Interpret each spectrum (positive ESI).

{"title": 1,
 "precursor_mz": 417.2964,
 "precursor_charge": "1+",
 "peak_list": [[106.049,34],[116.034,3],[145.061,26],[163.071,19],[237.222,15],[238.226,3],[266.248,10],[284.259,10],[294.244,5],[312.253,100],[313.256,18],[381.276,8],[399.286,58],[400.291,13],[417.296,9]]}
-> C21H41N2O6+; most likely C21H40N2O6 as [M+H]+. No structure assigned. Class: Carboxylic acids and derivatives. Elutes at 339 s.
Chance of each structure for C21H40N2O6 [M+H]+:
  CCCCCCCCCCCCCC(O)CC(=O)NCC(=O)NC(CO)C(=O)O (in silico) (0.20)
  CC(C)CCCCCCCCCCC(O)CC(=O)NCC(=O)NC(CO)C(=O)O (in silico) (0.04)
  none of these (0.76)
Assigned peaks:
  417.296 precursor
  399.286 C21H39N2O5+ (loss of H2O)
  312.253 C18H34NO3+
  284.259 C17H34NO2+
  266.248 C17H32NO+
  163.071 C5H11N2O4+
  145.061 C5H9N2O3+
  106.049 C3H8NO3+

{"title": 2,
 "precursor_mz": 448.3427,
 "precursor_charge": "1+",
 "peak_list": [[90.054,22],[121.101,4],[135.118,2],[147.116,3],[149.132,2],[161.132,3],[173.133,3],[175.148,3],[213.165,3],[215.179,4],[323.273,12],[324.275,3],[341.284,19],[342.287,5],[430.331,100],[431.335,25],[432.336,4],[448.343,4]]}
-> C27H45NO4, [M+H]+: CC(CCC(=O)N(C)CC(=O)O)C1CCC2C3CCC4CC(O)CCC4(C)C3CCC12C or an isomer (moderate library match). Elutes at 339 s.
Assigned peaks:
  448.343 precursor
  430.331 C27H44NO3+ (loss of H2O)
  341.284 C24H37O+
  323.273 C24H35+
  215.179 C16H23+
  175.148 C13H19+
  173.133 C13H17+
  161.132 C12H17+
  149.132 C11H17+
  147.116 C11H15+
  121.101 C9H13+

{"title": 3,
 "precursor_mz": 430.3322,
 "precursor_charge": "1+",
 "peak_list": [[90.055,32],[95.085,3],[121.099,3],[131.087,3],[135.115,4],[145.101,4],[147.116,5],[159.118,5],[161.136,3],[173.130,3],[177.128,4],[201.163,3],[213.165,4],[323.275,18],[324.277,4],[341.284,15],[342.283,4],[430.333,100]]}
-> The ion is C27H44NO3+. Another ion of the same compound would help confirm this. Elutes at 340 s.
Assigned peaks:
  430.333 precursor
  341.284 C24H37O+ (loss of C3H7NO2)
  201.163 C15H21+
  177.128 C12H17O+
  147.116 C11H15+
  145.101 C11H13+
  95.085 C7H11+
  90.055 C3H8NO2+

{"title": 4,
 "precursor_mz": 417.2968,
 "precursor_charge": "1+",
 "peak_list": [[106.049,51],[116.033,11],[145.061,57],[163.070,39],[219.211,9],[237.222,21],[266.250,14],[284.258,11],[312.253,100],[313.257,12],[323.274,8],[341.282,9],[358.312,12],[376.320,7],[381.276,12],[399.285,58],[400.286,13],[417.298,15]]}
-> C21H41N2O6+; most likely C21H40N2O6 as [M+H]+. No structure assigned. Class: Carboxylic acids and derivatives. Elutes at 340 s.
Chance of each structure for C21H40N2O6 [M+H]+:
  CCCCCCCCCCCCCC(O)CC(=O)NCC(=O)NC(CO)C(=O)O (in silico) (0.20)
  CC(C)CCCCCCCCCCC(O)CC(=O)NCC(=O)NC(CO)C(=O)O (in silico) (0.04)
  none of these (0.76)
Assigned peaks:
  417.298 precursor
  399.285 C21H39N2O5+ (loss of H2O)
  312.253 C18H34NO3+
  284.258 C17H34NO2+
  237.222 C16H29O+
  219.211 C16H27+
  163.070 C5H11N2O4+
  145.061 C5H9N2O3+
  106.049 C3H8NO3+

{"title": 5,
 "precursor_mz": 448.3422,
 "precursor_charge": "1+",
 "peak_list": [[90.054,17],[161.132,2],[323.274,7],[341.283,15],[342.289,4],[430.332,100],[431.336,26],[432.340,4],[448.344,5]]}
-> The ion is C27H46NO4+. Class: Steroids and steroid derivatives. Possibly formed in the source. Elutes at 340 s.
Assigned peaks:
  448.344 precursor
  430.332 C27H44NO3+ (loss of H2O)
  341.283 C24H37O+
  90.054 C3H8NO2+

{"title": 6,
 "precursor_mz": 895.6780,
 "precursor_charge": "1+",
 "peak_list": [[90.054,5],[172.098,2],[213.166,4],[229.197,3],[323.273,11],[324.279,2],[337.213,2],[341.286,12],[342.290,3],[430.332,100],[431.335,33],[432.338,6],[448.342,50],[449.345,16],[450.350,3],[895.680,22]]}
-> The ion is C54H91N2O8+. Class: Steroids and steroid derivatives. Elutes at 340 s.
Assigned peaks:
  895.680 precursor
  448.342 C27H46NO4+
  430.332 C27H44NO3+
  323.273 C24H35+
  90.054 C3H8NO2+

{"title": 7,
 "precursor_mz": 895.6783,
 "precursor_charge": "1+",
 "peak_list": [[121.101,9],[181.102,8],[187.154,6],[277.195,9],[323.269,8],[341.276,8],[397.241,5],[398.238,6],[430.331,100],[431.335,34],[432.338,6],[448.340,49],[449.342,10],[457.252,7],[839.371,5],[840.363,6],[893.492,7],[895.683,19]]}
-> The ion is C54H91N2O8+. Class: Steroids and steroid derivatives. Elutes at 341 s.
Assigned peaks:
  895.683 precursor
  457.252 C34H33O+
  448.340 C27H46NO4+
  430.331 C27H44NO3+
  323.269 C19H35N2O2+
  277.195 C21H25+
  121.101 C9H13+

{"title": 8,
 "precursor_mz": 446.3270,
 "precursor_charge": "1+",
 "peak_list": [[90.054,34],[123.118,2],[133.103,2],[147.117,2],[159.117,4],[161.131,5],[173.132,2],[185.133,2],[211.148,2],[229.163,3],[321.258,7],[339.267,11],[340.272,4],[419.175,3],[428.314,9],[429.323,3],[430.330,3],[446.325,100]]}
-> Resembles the [M+H-H2O]+ spectrum of Pro-DCA (CC(CCC(=O)N1CCCC1C(=O)O)C1CCC2C3CCC4CC(O)CCC4(C)C3CC(O)C12C, m/z 472.3421); the precursor differs by -C2H2. That gives C27H44NO4+. Treat the relationship as a lead only. Elutes at 344 s.
Assigned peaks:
  446.325 precursor
  428.314 C27H42NO3+ (loss of H2O)
  339.267 C24H35O+
  321.258 C24H33+
  211.148 C16H19+
  173.132 C13H17+
  161.131 C12H17+
  159.117 C12H15+
  147.117 C11H15+
  90.054 C3H8NO2+

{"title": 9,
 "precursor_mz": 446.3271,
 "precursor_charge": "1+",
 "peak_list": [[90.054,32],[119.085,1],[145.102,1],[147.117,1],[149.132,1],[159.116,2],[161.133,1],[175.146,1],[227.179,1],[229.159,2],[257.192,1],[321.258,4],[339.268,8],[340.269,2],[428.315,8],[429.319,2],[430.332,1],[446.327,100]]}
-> The ion is C27H44NO4+. Class: Steroids and steroid derivatives. Elutes at 345 s.
Assigned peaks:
  446.327 precursor
  428.315 C27H42NO3+ (loss of H2O)
  339.268 C24H35O+
  161.133 C12H17+
  159.116 C12H15+
  90.054 C3H8NO2+

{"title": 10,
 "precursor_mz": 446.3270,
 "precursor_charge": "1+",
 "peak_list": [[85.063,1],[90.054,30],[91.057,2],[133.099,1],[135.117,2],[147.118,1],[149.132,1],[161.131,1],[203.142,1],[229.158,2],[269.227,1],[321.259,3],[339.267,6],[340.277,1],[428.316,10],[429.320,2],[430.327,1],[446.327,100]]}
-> The ion is C27H44NO4+. Class: Steroids and steroid derivatives. Elutes at 346 s.
Assigned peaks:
  446.327 precursor
  428.316 C27H42NO3+ (loss of H2O)
  339.267 C24H35O+
  269.227 C20H29+
  229.158 C16H21O+
  161.131 C12H17+
  135.117 C10H15+
  90.054 C3H8NO2+

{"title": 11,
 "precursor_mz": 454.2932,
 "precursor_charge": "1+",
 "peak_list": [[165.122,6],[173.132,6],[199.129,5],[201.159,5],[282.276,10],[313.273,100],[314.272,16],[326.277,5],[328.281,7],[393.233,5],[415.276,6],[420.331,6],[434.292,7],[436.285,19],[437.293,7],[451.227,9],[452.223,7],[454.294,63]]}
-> Fragments are those of a lysophosphatidylethanolamine. Mass fits LPE 16:0, C21H44NO7P, as [M+H]+. Branching and the place of the chain on the backbone are not determined. Elutes at 348 s.
Assigned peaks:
  454.294 precursor
  313.273 C19H37O3+
  173.132 C13H17+

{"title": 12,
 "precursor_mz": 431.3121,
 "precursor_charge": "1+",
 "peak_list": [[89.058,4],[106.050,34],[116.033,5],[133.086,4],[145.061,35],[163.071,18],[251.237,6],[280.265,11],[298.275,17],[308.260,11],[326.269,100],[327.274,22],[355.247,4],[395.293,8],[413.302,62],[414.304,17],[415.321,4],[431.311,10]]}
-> C22H43N2O6+; most likely C22H42N2O6 as [M+H]+. No structure assigned. Class: Carboxylic acids and derivatives. Elutes at 350 s.
Chance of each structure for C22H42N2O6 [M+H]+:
  N-3-hydroxy-13-methyl-hexadecanoyl glycyl-serine, CC(C)CCCCCCCCCCCC(O)CC(=O)NCC(=O)NC(CO)C(=O)O (0.46)
  CCCCCCCCCCCCCCC(O)CC(=O)NCC(=O)NC(CO)C(=O)O (in silico) (0.04)
  none of these (0.50)
Assigned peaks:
  431.311 precursor
  326.269 C19H36NO3+
  251.237 C17H31O+
  163.071 C5H11N2O4+
  145.061 C5H9N2O3+
  106.050 C3H8NO3+

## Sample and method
Sample origin: Homo sapiens
Acquired on: maXis
Preparation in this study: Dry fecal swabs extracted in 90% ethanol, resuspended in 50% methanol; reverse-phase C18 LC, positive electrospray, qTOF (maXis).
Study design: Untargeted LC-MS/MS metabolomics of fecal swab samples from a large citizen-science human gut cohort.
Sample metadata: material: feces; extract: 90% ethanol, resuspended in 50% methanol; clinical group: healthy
Dataset: AmericanGut3K dataset
Accession: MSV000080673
